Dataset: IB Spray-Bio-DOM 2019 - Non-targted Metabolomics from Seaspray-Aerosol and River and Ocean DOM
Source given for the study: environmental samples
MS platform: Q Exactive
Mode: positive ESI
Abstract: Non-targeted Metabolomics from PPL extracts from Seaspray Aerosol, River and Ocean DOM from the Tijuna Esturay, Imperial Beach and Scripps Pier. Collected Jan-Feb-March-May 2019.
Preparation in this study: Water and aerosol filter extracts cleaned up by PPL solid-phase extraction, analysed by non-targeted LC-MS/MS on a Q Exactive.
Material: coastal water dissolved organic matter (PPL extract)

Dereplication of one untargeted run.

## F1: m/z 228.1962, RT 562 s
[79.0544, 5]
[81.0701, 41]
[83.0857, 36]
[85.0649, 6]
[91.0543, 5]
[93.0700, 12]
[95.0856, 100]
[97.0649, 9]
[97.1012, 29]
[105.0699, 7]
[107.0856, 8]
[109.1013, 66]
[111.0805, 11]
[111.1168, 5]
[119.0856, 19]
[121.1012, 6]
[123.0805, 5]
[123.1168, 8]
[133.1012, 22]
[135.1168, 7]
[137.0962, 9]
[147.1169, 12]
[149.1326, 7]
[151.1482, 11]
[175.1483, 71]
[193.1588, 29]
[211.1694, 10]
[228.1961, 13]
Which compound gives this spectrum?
Composition C13H26NO2+; not identified further. Likely class: Fatty Acyls. (p = 1.00)

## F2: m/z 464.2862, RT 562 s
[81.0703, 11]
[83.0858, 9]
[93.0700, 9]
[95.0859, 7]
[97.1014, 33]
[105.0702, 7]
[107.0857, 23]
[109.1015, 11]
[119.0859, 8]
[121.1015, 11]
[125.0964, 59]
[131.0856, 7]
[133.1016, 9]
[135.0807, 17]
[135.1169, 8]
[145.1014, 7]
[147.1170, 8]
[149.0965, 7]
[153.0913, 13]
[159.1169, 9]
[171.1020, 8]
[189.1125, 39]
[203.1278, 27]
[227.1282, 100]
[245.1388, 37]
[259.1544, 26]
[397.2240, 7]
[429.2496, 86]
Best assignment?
Ion C22H42NO9+, likely [M+NH4]+ of C22H38O9; structure open. (p = 0.98).
Candidates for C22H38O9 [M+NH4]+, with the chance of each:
- 5% COC(=O)CCCCCCCC(=O)OCC(O)COC(=O)CCCCCCCC(=O)O (in silico)
- 4% COC(=O)CCCCCCCC(=O)OC(CO)COC(=O)CCCCCCCC(=O)O (in silico)
- 4% COC(=O)CCCCCCCC(=O)OCC(CO)OC(=O)CCCCCCCC(=O)O (in silico)
- 87% not listed

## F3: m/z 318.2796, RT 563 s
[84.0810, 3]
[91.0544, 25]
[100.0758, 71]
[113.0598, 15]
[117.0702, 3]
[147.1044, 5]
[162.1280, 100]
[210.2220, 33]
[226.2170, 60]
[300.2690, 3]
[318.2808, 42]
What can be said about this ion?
Composition C21H36NO+; not identified further. (p = 0.97)
